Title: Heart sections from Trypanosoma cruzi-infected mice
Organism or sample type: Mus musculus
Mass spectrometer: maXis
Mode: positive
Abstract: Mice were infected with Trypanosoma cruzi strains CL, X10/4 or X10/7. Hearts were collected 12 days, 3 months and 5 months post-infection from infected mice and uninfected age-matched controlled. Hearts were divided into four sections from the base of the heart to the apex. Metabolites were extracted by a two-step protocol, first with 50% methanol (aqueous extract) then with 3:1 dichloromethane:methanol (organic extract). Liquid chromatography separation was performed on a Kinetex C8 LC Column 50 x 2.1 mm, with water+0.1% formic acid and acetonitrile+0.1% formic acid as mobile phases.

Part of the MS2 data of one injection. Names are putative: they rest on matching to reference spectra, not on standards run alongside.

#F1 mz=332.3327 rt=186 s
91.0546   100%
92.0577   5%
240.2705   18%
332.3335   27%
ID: [M]+ of C23H42N: Benzyl-dimethyl-tetradecylammonium, CCCCCCCCCCCCCC[N+](C)(C)Cc1ccccc1, or an isomer much like it. Class: Benzene and substituted derivatives.
Peak assignments: 91.0546 C7H7+; 240.2705 C16H34N+ (C7H8 lost); 332.3335 precursor
Ranked candidates for C23H42N [M]+: Benzyl-dimethyl-tetradecylammonium, CCCCCCCCCCCCCC[N+](C)(C)Cc1ccccc1, p=0.92; something else, p=0.08

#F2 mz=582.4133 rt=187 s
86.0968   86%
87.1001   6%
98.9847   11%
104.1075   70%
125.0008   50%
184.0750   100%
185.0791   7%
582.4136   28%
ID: Ion formula C29H61NO8P+; adduct and structure open. Class: Glycerophospholipids.
Peak assignments: 86.0968 C5H12N+; 98.9847 H4O4P+; 104.1075 C5H14NO+; 582.4136 precursor

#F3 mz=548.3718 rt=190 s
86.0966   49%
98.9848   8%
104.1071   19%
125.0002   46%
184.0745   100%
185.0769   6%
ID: LPC 20:2, C28H54NO7P, [M+H]+; lysophosphatidylcholine by its class-specific fragments. The chain is known only by its carbons and double bonds.
Peak assignments: 86.0966 C5H12N+; 98.9848 H4O4P+; 104.1071 C5H14NO+

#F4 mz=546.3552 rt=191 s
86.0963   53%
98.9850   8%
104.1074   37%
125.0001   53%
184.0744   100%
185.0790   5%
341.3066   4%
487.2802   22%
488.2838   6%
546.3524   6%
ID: Ion formula C26H54NNaO7P+; adduct and structure open. Class: Glycerophospholipids.
Peak assignments: 86.0963 C5H12N+; 104.1074 C5H14NO+; 341.3066 C21H41O3+; 487.2802 C23H45NaO7P+ (C3H9N lost); 546.3524 precursor

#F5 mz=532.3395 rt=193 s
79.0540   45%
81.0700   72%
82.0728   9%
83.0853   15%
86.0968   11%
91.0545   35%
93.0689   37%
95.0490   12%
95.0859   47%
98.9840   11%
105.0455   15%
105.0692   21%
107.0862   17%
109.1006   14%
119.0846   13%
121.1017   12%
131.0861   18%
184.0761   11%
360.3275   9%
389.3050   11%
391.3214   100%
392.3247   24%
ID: Ion formula C27H51NO7P+; adduct and structure open. Class: Glycerophospholipids.
Peak assignments: 79.0540 C6H7+; 81.0700 C6H9+; 83.0853 C6H11+; 86.0968 C5H12N+; 91.0545 C7H7+; 93.0689 C7H9+; 95.0490 C6H7O+; 95.0859 C7H11+; 98.9840 H4O4P+; 105.0692 C8H9+; 107.0862 C8H11+; 109.1006 C8H13+; 119.0846 C9H11+; 121.1017 C9H13+; 131.0861 C10H11+; 360.3275 C24H42NO+ (C3H9O6P lost); 389.3050 C25H41O3+ (C2H10NO4P lost); 391.3214 C25H43O3+ (C2H8NO4P lost)

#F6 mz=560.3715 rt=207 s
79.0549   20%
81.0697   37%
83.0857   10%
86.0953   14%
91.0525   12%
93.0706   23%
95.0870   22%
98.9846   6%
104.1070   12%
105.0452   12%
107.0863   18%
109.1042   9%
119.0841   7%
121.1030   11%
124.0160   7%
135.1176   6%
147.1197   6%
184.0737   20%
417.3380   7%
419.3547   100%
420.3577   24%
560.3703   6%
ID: Ion formula C29H55NO7P+; adduct and structure open. Class: Glycerophospholipids.
Peak assignments: 79.0549 C6H7+; 81.0697 C6H9+; 83.0857 C6H11+; 86.0953 C5H12N+; 91.0525 C7H7+; 93.0706 C7H9+; 95.0870 C7H11+; 98.9846 H4O4P+; 104.1070 C5H14NO+; 107.0863 C8H11+; 119.0841 C9H11+; 121.1030 C9H13+; 124.0160 C2H7NO3P+; 135.1176 C10H15+; 417.3380 C27H45O3+ (C2H10NO4P lost); 419.3547 C27H47O3+ (C2H8NO4P lost); 560.3703 precursor

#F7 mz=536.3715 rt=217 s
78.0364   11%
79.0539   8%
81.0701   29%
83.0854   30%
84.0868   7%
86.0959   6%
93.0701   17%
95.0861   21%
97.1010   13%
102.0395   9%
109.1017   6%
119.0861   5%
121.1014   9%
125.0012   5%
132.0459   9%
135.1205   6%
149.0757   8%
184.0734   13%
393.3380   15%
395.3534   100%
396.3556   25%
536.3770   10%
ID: Ion formula C27H55NO7P+; adduct and structure open. Class: Glycerophospholipids.
Peak assignments: 79.0539 C6H7+; 81.0701 C6H9+; 83.0854 C6H11+; 86.0959 C5H12N+; 93.0701 C7H9+; 95.0861 C7H11+; 97.1010 C7H13+; 109.1017 C8H13+; 119.0861 C9H11+; 121.1014 C9H13+; 132.0459 C8H6NO+; 393.3380 C25H45O3+ (C2H10NO4P lost); 395.3534 C25H47O3+ (C2H8NO4P lost); 536.3770 precursor

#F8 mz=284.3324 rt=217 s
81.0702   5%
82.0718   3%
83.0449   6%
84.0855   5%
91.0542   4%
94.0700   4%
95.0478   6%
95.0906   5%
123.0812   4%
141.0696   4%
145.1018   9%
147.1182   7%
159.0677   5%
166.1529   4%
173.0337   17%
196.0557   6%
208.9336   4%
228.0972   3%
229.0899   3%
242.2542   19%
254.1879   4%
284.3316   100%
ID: No annotation.

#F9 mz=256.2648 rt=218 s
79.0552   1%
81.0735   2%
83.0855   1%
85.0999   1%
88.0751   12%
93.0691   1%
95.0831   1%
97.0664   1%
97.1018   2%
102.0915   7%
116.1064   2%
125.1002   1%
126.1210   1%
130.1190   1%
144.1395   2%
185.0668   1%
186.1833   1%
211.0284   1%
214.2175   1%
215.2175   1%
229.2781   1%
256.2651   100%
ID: Ion formula C16H34NO+; adduct and structure open. Class: Fatty Acyls. Possibly formed in the source.
Peak assignments: 79.0552 C6H7+ (C10H27NO lost); 83.0855 C6H11+ (C10H23NO lost); 85.0999 C6H13+ (C10H21NO lost); 88.0751 C4H10NO+ (C12H24 lost); 93.0691 C7H9+ (C9H25NO lost); 97.0664 C6H9O+ (C10H25N lost); 97.1018 C7H13+ (C9H21NO lost); 102.0915 C5H12NO+ (C11H22 lost); 116.1064 C6H14NO+ (C10H20 lost); 144.1395 C8H18NO+ (C8H16 lost); 186.1833 C11H24NO+ (C5H10 lost); 214.2175 C13H28NO+ (C3H6 lost); 256.2651 precursor

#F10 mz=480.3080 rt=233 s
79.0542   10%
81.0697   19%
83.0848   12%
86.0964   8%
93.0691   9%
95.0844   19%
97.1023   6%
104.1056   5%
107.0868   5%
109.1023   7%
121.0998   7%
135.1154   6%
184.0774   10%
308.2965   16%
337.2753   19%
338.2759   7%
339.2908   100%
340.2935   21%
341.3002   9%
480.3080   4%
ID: Ion formula C23H47NO7P+; adduct and structure open.
Peak assignments: 79.0542 C6H7+; 81.0697 C6H9+; 83.0848 C6H11+; 86.0964 C5H12N+; 93.0691 C7H9+; 95.0844 C7H11+; 97.1023 C7H13+; 104.1056 C5H14NO+; 107.0868 C8H11+; 109.1023 C8H13+; 121.0998 C9H13+; 135.1154 C10H15+; 308.2965 C20H38NO+ (C3H9O6P lost); 337.2753 C21H37O3+ (C2H10NO4P lost); 339.2908 C21H39O3+ (C2H8NO4P lost); 480.3080 precursor

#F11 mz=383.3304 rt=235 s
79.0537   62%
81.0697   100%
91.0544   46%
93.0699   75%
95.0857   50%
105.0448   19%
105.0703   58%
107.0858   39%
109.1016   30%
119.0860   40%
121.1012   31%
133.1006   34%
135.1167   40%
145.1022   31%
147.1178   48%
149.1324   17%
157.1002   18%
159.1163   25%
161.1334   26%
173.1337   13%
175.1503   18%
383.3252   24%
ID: Ion formula C27H43O+; adduct and structure open. Class: Steroids and steroid derivatives.
Peak assignments: 79.0537 C6H7+; 81.0697 C6H9+; 91.0544 C7H7+; 93.0699 C7H9+; 95.0857 C7H11+; 105.0703 C8H9+; 107.0858 C8H11+; 109.1016 C8H13+; 119.0860 C9H11+; 121.1012 C9H13+; 133.1006 C10H13+; 135.1167 C10H15+; 145.1022 C11H13+; 147.1178 C11H15+; 149.1324 C11H17+; 157.1002 C12H13+; 159.1163 C12H15+; 161.1334 C12H17+; 173.1337 C13H17+; 175.1503 C13H19+

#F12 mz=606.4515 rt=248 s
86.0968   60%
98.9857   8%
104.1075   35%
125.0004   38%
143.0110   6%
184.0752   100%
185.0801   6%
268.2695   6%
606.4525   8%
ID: Lipid: LPC 24:1 (C32H64NO7P, [M+H]+).
Peak assignments: 86.0968 C5H12N+; 98.9857 H4O4P+; 104.1075 C5H14NO+; 143.0110 C2H8O5P+; 606.4525 precursor

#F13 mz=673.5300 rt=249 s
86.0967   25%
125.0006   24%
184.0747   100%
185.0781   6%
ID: sphingomyelin; SM 32:2;O2; C37H73N2O6P; [M+H]+.
Peak assignments: 86.0967 C5H12N+

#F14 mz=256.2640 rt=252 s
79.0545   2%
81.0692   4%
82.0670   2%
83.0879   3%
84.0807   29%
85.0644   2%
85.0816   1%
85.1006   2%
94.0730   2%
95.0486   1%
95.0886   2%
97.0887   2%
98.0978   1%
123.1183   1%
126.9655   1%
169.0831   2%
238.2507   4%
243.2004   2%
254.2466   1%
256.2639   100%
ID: Ion formula probably C16H34NO+.
Peak assignments: 79.0545 C6H7+ (C10H27NO lost); 81.0692 C6H9+ (C10H25NO lost); 82.0670 C5H8N+ (C11H26O lost); 84.0807 C5H10N+ (C11H24O lost); 85.0644 C5H9O+ (C11H25N lost); 85.1006 C6H13+ (C10H21NO lost); 98.0978 C6H12N+ (C10H22O lost); 123.1183 C9H15+ (C7H19NO lost); 238.2507 C16H32N+ (H2O lost); 256.2639 precursor

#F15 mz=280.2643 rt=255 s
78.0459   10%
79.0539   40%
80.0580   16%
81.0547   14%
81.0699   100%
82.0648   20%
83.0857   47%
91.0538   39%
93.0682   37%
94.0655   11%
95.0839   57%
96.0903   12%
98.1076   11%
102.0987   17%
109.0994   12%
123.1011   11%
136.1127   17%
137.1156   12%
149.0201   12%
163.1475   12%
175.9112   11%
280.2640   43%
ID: Ion formula C18H34NO+; adduct and structure open.
Peak assignments: 79.0539 C6H7+; 81.0699 C6H9+ (C12H25NO lost); 82.0648 C5H8N+ (C13H26O lost); 83.0857 C6H11+ (C12H23NO lost); 91.0538 C7H7+ (C11H27NO lost); 93.0682 C7H9+ (C11H25NO lost); 94.0655 C6H8N+ (C12H26O lost); 95.0839 C7H11+ (C11H23NO lost); 109.0994 C8H13+ (C10H21NO lost); 136.1127 C9H14N+ (C9H20O lost); 163.1475 C12H19+ (C6H15NO lost); 280.2640 precursor

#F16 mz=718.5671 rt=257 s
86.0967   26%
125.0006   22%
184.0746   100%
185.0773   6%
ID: Ion C40H81NO7P+, likely [M+H]+ of C40H80NO7P; structure open.
Peak assignments: 86.0967 C5H12N+

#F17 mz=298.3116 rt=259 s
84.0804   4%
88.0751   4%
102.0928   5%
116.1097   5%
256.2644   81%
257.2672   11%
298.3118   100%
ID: Ion C19H40NO+, likely [M+H]+ of C19H39NO; structure open.
Peak assignments: 84.0804 C5H10N+; 88.0751 C4H10NO+; 102.0928 C5H12NO+ (C14H28 lost); 256.2644 C16H34NO+ (C3H6 lost); 298.3118 precursor

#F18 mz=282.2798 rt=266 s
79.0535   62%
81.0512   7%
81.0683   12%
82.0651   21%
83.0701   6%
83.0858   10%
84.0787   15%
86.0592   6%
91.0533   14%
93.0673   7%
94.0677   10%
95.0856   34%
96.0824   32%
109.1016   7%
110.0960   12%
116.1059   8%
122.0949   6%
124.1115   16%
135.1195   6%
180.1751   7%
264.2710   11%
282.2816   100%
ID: Ion formula C18H36NO+; adduct and structure open.
Peak assignments: 79.0535 C6H7+; 81.0683 C6H9+; 82.0651 C5H8N+; 83.0858 C6H11+ (C12H25NO lost); 86.0592 C4H8NO+ (C14H28 lost); 91.0533 C7H7+ (C11H29NO lost); 95.0856 C7H11+ (C11H25NO lost); 96.0824 C6H10N+ (C12H26O lost); 109.1016 C8H13+ (C10H23NO lost); 110.0960 C7H12N+ (C11H24O lost); 116.1059 C6H14NO+ (C12H22 lost); 122.0949 C8H12N+ (C10H24O lost); 124.1115 C8H14N+ (C10H22O lost); 180.1751 C12H22N+ (C6H14O lost); 264.2710 C18H34N+ (H2O lost); 282.2816 precursor

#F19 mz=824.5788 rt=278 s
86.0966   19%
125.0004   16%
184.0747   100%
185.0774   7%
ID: [M+H]+ of PC 38:5;O, C46H82NO9P.
Peak assignments: 86.0966 C5H12N+

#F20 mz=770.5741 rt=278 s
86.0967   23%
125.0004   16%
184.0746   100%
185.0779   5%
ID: Ion formula C43H81NO8P+; adduct and structure open. Class: Glycerophospholipids.
Peak assignments: 86.0967 C5H12N+

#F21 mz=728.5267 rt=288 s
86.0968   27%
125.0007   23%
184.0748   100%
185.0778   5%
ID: [M+H]+ of PC 32:3, C40H74NO8P (rule-based lipid annotation).
Peak assignments: 86.0968 C5H12N+

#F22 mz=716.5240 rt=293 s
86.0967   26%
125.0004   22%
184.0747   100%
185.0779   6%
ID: Ion formula C39H75NO8P+; adduct and structure open. Class: Glycerophospholipids.
Peak assignments: 86.0967 C5H12N+

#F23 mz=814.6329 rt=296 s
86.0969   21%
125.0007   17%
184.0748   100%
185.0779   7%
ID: Lipid: PC 38:2 (C46H88NO8P, [M+H]+).
Peak assignments: 86.0969 C5H12N+

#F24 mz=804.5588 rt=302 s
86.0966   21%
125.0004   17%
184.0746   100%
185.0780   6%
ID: Lipid: PC 38:7 (C46H78NO8P, [M+H]+). Sum composition; the individual chains are not resolved.
Peak assignments: 86.0966 C5H12N+

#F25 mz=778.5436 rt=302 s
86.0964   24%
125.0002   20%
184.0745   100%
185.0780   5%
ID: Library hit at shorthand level: PC 36:6 | C44H76NO8P | [M+H]+. Class: phosphatidylcholine.
Peak assignments: 86.0964 C5H12N+
